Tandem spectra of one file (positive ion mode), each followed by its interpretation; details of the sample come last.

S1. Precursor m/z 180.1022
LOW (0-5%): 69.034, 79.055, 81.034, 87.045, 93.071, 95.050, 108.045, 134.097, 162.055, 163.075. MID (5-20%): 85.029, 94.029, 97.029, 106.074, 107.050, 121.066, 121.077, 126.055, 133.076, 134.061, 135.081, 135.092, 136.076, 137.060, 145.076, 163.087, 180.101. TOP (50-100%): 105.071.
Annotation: Ion formula C10H14NO2+; adduct and structure open. tR 282 s.
Annotated peaks: 180.101: precursor | 163.075: C10H11O2+ | 137.060: C8H9O2+ | 136.076: C8H10NO+ | 135.081: C9H11O+ | 134.097: C9H12N+ | 134.061: C8H8NO+ | 126.055: C6H8NO2+ | 121.066: C8H9O+ | 107.050: C7H7O+ | 105.071: C8H9+ | 97.029: C5H5O2+ | 95.050: C6H7O+ | 94.029: C5H4NO+ | 93.071: C7H9+ | 87.045: C4H7O2+ | 85.029: C4H5O2+ | 79.055: C6H7+ | 69.034: C4H5O+

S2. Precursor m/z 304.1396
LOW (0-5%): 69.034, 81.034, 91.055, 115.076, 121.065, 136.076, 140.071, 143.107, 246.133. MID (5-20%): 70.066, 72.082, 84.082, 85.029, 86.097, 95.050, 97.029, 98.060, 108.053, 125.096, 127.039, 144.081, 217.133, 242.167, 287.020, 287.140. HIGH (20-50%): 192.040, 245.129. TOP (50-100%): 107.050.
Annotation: Ion C13H22NO7+, likely [M+NH4]+ of C13H18O7; structure open. tR 287 s.
Annotated peaks: 127.039: C6H7O3+ | 125.096: C8H13O+ | 107.050: C7H7O+ | 97.029: C5H5O2+ | 95.050: C6H7O+ | 91.055: C7H7+ | 85.029: C4H5O2+

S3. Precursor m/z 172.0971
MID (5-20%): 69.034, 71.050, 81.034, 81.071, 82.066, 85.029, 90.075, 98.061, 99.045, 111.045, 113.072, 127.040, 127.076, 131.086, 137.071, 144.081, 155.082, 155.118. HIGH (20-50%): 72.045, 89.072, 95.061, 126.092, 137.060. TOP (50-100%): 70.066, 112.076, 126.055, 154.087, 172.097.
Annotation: Ion formula C8H14NO3+; adduct and structure open. tR 289 s.
Annotated peaks: 172.097: precursor | 154.087: C8H12NO2+ | 137.060: C8H9O2+ | 127.076: C7H11O2+ | 127.040: C6H7O3+ | 126.092: C7H12NO+ | 126.055: C6H8NO2+ | 112.076: C6H10NO+ | 111.045: C6H7O2+ | 99.045: C5H7O2+ | 98.061: C5H8NO+ | 85.029: C4H5O2+ | 82.066: C5H8N+ | 81.071: C6H9+ | 81.034: C5H5O+ | 72.045: C3H6NO+ | 71.050: C4H7O+ | 70.066: C4H8N+ | 69.034: C4H5O+

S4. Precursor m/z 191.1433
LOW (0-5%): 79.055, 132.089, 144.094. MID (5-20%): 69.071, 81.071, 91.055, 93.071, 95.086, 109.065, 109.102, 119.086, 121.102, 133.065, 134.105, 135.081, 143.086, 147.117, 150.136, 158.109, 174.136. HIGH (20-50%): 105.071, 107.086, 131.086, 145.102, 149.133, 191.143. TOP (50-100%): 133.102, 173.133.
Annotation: Ion formula C13H19O+; adduct and structure open. tR 278 s.
Annotated peaks: 191.143: precursor | 173.133: C13H17+ | 158.109: C12H14+• | 149.133: C11H17+ | 147.117: C11H15+ | 145.102: C11H13+ | 143.086: C11H11+ | 135.081: C9H11O+ | 133.102: C10H13+ | 133.065: C9H9O+ | 131.086: C10H11+ | 121.102: C9H13+ | 119.086: C9H11+ | 109.102: C8H13+ | 109.065: C7H9O+ | 107.086: C8H11+ | 105.071: C8H9+ | 95.086: C7H11+ | 93.071: C7H9+ | 91.055: C7H7+ | 81.071: C6H9+ | 69.071: C5H9+

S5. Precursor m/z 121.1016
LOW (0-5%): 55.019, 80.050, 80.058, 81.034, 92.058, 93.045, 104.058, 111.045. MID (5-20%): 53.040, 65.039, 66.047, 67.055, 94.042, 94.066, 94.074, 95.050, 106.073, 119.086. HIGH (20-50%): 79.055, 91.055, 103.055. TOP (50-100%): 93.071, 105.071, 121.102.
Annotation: Ion formula C9H13+; adduct and structure open. tR 280 s.
Annotated peaks: 121.102: precursor | 105.071: C8H9+ | 93.071: C7H9+ | 91.055: C7H7+ | 79.055: C6H7+ | 67.055: C5H7+ | 65.039: C5H5+ | 53.040: C4H5+

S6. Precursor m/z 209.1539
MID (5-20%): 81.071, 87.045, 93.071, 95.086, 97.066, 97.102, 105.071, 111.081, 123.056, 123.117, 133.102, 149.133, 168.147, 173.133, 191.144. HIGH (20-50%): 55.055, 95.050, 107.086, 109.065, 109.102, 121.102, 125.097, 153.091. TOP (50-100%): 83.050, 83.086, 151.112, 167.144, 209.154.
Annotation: Ion formula C13H21O2+; adduct and structure open. tR 278 s.
Annotated peaks: 209.154: precursor | 191.144: C13H19O+ | 173.133: C13H17+ | 167.144: C11H19O+ | 153.091: C9H13O2+ | 151.112: C10H15O+ | 149.133: C11H17+ | 133.102: C10H13+ | 125.097: C8H13O+ | 123.117: C9H15+ | 121.102: C9H13+ | 111.081: C7H11O+ | 109.102: C8H13+ | 109.065: C7H9O+ | 107.086: C8H11+ | 105.071: C8H9+ | 97.102: C7H13+ | 97.066: C6H9O+ | 95.086: C7H11+ | 95.050: C6H7O+ | 93.071: C7H9+ | 87.045: C4H7O2+ | 83.086: C6H11+ | 83.050: C5H7O+ | 81.071: C6H9+ | 55.055: C4H7+

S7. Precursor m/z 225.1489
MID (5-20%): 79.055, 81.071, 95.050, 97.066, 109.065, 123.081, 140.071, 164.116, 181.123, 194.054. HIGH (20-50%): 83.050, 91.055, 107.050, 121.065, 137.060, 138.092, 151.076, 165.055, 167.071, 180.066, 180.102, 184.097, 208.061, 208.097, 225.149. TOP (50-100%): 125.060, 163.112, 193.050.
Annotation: Ion formula C13H21O3+; adduct and structure open. tR 286 s.
Annotated peaks: 225.149: precursor | 181.123: C11H17O2+ | 167.071: C9H11O3+ | 163.112: C11H15O+ | 151.076: C9H11O2+ | 137.060: C8H9O2+ | 125.060: C7H9O2+ | 123.081: C8H11O+ | 121.065: C8H9O+ | 109.065: C7H9O+ | 107.050: C7H7O+ | 97.066: C6H9O+ | 95.050: C6H7O+ | 91.055: C7H7+ | 83.050: C5H7O+ | 81.071: C6H9+ | 79.055: C6H7+

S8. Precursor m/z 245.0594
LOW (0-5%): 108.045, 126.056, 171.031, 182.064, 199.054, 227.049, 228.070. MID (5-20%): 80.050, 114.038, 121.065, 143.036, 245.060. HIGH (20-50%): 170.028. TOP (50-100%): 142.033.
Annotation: Ion C9H13N2O4S+, likely [M+H]+ of C9H12N2O4S; structure open. Likely class: Carboxylic acids and derivatives. tR 278 s.
Ranked candidates for C9H12N2O4S [M+H]+: O=C(O)CNC(=O)C1CSC2CCC(=O)N21 (in silico): 0.10 | O=C(O)CNC(=O)C12CCC(=O)N1CCS2 (in silico): 0.05 | not listed: 0.85
Annotated peaks: 245.060: precursor | 199.054: C8H11N2O2S+ | 170.028: C7H8NO2S+ | 142.033: C6H8NOS+ | 126.056: C6H8NO2+ | 121.065: C8H9O+ | 114.038: C5H8NS+ | 80.050: C5H6N+

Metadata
Sample origin: Cyrtopodium glutiniferum
Acquired on: Q Exactive Plus
Preparation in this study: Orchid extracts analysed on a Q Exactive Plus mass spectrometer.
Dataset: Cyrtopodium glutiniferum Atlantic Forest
